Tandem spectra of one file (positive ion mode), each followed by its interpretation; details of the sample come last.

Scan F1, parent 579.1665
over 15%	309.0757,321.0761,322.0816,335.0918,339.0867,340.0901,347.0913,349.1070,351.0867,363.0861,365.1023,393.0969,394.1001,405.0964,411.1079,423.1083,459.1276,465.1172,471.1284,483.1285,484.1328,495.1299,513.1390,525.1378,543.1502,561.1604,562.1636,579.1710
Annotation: C27H31O14+; most likely C27H30O14 as [M+H]+. No structure assigned. Likely class: Flavonoids. Estimated probability 0.99. RT = 163 s.
Fragment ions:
579.1710 C27H31O14+ precursor
561.1604 C27H29O13+ loss of H2O
543.1502 C27H27O12+ loss of 2 H2O
525.1378 C27H25O11+ loss of 3 H2O
513.1390 C26H25O11+ loss of CH6O3
483.1285 C25H23O10+ loss of C2H8O4
471.1284 C24H23O10+ loss of C3H8O4
465.1172 C25H21O9+ loss of C2H10O5
459.1276 C23H23O10+ loss of C4H8O4
411.1079 C22H19O8+ loss of C5H12O6
365.1023 C21H17O6+
351.0867 C20H15O6+
349.1070 C21H17O5+
339.0867 C19H15O6+
335.0918 C20H15O5+
321.0761 C19H13O5+
309.0757 C18H13O5+
Ranked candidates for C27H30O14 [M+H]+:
COc1ccc(-c2cc(=O)c3c(O)c(C4OC(CO)C(O)C(O)C4O)c(O)c(C4OCC(O)C(O)C4O)c3o2)cc1 (in silico): 10%
none of these: 90%

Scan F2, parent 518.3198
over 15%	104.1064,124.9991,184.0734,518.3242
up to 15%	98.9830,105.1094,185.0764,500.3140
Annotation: [M+H]+ of LPC 18:3, C26H48NO7P (rule-based lipid annotation). The chain is known only by its carbons and double bonds. RT = 361 s.
Fragment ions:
518.3242 C26H49NO7P+ precursor
500.3140 C26H47NO6P+ loss of H2O
184.0734 C5H15NO4P+
124.9991 C2H6O4P+
104.1064 C5H14NO+
98.9830 H4O4P+

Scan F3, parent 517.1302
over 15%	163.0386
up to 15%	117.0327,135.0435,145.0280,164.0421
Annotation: Isochlorogenic acid A, O=C(C=Cc1ccc(O)c(O)c1)OC1CC(O)(C(=O)O)CC(OC(=O)C=Cc2ccc(O)c(O)c2)C1O or a close isomer (C25H24O12, [M+H]+). Estimated probability 0.95. RT = 174 s.
Fragment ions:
163.0386 C9H7O3+
145.0280 C9H5O2+
135.0435 C8H7O2+
117.0327 C8H5O+
Ranked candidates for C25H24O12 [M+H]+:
Isochlorogenic acid A, O=C(C=Cc1ccc(O)c(O)c1)OC1CC(O)(C(=O)O)CC(OC(=O)C=Cc2ccc(O)c(O)c2)C1O: 42%
3,4-di-O-caffeoylquinic acid, O=C(C=Cc1ccc(O)c(O)c1)OC1CC(O)(C(=O)O)CC(O)C1OC(=O)C=Cc1ccc(O)c(O)c1: 17%
Cynarin, O=C(C=Cc1ccc(O)c(O)c1)OC1CC(OC(=O)C=Cc2ccc(O)c(O)c2)(C(=O)O)CC(O)C1O: 13%
1,4-Dicaffeoylquinic acid, O=C(C=Cc1ccc(O)c(O)c1)OC1C(O)CC(OC(=O)C=Cc2ccc(O)c(O)c2)(C(=O)O)CC1O: 6%
none of these: 22%

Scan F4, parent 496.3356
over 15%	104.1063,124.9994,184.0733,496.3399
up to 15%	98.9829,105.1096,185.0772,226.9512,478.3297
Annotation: Fragments are those of a lysophosphatidylcholine. Mass fits LPC 16:0, C24H50NO7P, as [M+H]+. Branching and the place of the chain on the backbone are not determined. RT = 403 s.
Fragment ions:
496.3399 C24H51NO7P+ precursor
478.3297 C24H49NO6P+ loss of H2O
184.0733 C5H15NO4P+
124.9994 C2H6O4P+
104.1063 C5H14NO+

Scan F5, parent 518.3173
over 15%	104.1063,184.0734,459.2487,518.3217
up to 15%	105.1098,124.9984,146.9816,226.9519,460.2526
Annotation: [M+Na]+ of C24H50NO7P. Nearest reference: LPC 16:0; the fit is partial. RT = 404 s.
Fragment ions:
518.3217 C24H50NNaO7P+ precursor
459.2487 C21H41NaO7P+ loss of C3H9N
146.9816 C2H5NaO4P+
104.1063 C5H14NO+

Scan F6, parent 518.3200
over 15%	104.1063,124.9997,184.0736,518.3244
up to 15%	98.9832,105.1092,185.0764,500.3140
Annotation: [M+H]+ of LPC 18:3, C26H48NO7P (rule-based lipid annotation). Double-bond position and branching are not determined. RT = 360 s.
Fragment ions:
518.3244 C26H49NO7P+ precursor
500.3140 C26H47NO6P+ loss of H2O
184.0736 C5H15NO4P+
124.9997 C2H6O4P+
104.1063 C5H14NO+
98.9832 H4O4P+

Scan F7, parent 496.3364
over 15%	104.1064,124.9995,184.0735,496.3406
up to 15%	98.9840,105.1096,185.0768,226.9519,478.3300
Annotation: LPC 16:0, C24H50NO7P, [M+H]+; lysophosphatidylcholine by its class-specific fragments. Branching and the place of the chain on the backbone are not determined. RT = 408 s.
Fragment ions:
496.3406 C24H51NO7P+ precursor
478.3300 C24H49NO6P+ loss of H2O
184.0735 C5H15NO4P+
124.9995 C2H6O4P+
104.1064 C5H14NO+
98.9840 H4O4P+

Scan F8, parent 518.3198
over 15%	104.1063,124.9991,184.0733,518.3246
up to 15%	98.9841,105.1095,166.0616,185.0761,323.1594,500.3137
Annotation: [M+H]+ of LPC 18:3, C26H48NO7P (rule-based lipid annotation). The chain is known only by its carbons and double bonds. RT = 362 s.
Fragment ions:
518.3246 C26H49NO7P+ precursor
500.3137 C26H47NO6P+ loss of H2O
184.0733 C5H15NO4P+
166.0616 C5H13NO3P+
124.9991 C2H6O4P+
104.1063 C5H14NO+
98.9841 H4O4P+

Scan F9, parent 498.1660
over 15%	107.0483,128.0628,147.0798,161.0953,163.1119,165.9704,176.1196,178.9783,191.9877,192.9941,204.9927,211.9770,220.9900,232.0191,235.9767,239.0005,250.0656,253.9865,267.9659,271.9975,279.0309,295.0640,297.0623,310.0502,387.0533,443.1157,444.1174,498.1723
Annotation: Not annotated. RT = 266 s

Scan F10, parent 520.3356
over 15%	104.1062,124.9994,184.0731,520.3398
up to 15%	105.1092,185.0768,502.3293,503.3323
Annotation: LPC 18:2, C26H50NO7P, [M+H]+; lysophosphatidylcholine by its class-specific fragments. RT = 390 s.
Fragment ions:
520.3398 C26H51NO7P+ precursor
502.3293 C26H49NO6P+ loss of H2O
184.0731 C5H15NO4P+
124.9994 C2H6O4P+
104.1062 C5H14NO+

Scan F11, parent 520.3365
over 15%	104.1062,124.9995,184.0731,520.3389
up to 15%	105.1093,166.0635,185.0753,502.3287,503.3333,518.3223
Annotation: Lipid: LPC 18:2 (C26H50NO7P, [M+H]+). RT = 392 s.
Fragment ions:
520.3389 C26H51NO7P+ precursor
502.3287 C26H49NO6P+ loss of H2O
184.0731 C5H15NO4P+
124.9995 C2H6O4P+
104.1062 C5H14NO+

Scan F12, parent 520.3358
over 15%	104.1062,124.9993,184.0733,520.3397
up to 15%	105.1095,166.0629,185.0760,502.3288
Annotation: LPC 18:2, C26H50NO7P, [M+H]+; lysophosphatidylcholine by its class-specific fragments. Double-bond position and branching are not determined. RT = 388 s.
Fragment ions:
520.3397 C26H51NO7P+ precursor
502.3288 C26H49NO6P+ loss of H2O
184.0733 C5H15NO4P+
166.0629 C5H13NO3P+
124.9993 C2H6O4P+
104.1062 C5H14NO+

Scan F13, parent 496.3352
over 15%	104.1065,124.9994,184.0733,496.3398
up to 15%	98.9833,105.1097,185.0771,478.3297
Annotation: Lipid: LPC 16:0 (C24H50NO7P, [M+H]+). RT = 405 s.
Fragment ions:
496.3398 C24H51NO7P+ precursor
478.3297 C24H49NO6P+ loss of H2O
184.0733 C5H15NO4P+
124.9994 C2H6O4P+
104.1065 C5H14NO+
98.9833 H4O4P+

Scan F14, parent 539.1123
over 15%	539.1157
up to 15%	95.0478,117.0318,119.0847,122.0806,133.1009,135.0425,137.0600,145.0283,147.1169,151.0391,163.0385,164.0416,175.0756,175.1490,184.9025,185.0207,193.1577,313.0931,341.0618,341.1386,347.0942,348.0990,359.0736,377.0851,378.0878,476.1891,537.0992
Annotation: Isochlorogenic acid A, O=C(C=Cc1ccc(O)c(O)c1)OC1CC(O)(C(=O)O)CC(OC(=O)C=Cc2ccc(O)c(O)c2)C1O or a close isomer (C25H24O12, [M+Na]+). Estimated probability 0.95. RT = 175 s.
Fragment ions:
539.1157 C25H24NaO12+ precursor
341.1386 C20H21O5+ loss of C5H3NaO7
341.0618 C16H14NaO7+ loss of C9H10O5
185.0207 C9H6NaO3+
175.0756 C11H11O2+
163.0385 C9H7O3+
151.0391 C8H7O3+
147.1169 C11H15+
145.0283 C9H5O2+
137.0600 C8H9O2+
133.1009 C10H13+
119.0847 C9H11+
Ranked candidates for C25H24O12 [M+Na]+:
3,4-di-O-caffeoylquinic acid, O=C(C=Cc1ccc(O)c(O)c1)OC1CC(O)(C(=O)O)CC(O)C1OC(=O)C=Cc1ccc(O)c(O)c1: 30%
Isochlorogenic acid A, O=C(C=Cc1ccc(O)c(O)c1)OC1CC(O)(C(=O)O)CC(OC(=O)C=Cc2ccc(O)c(O)c2)C1O: 13%
1,4-Dicaffeoylquinic acid, O=C(C=Cc1ccc(O)c(O)c1)OC1C(O)CC(OC(=O)C=Cc2ccc(O)c(O)c2)(C(=O)O)CC1O: 9%
Cynarin, O=C(C=Cc1ccc(O)c(O)c1)OC1CC(OC(=O)C=Cc2ccc(O)c(O)c2)(C(=O)O)CC(O)C1O: 8%
O=C(C=Cc1ccc(O)c(O)c1)OC1CC(O)(C(=O)O)CC(O)C1(O)C(=O)C=Cc1ccc(O)c(O)c1: 4%
none of these: 36%

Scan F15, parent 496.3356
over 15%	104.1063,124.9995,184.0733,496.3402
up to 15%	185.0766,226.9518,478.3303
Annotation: LPC 16:0, C24H50NO7P, [M+H]+; lysophosphatidylcholine by its class-specific fragments. RT = 409 s.
Fragment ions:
496.3402 C24H51NO7P+ precursor
184.0733 C5H15NO4P+
124.9995 C2H6O4P+
104.1063 C5H14NO+

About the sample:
Source: Doronicum excebrum
Acquired on: maXis
Preparation in this study: Freeze-dried plant material extracted with methanol three times; analysed on a maXis qTOF mass spectrometer.
Method: maXis qTOF
Extract: methanol
Material: aerial parts
Project: Doronicum excebrum aerial and root extracts
MassIVE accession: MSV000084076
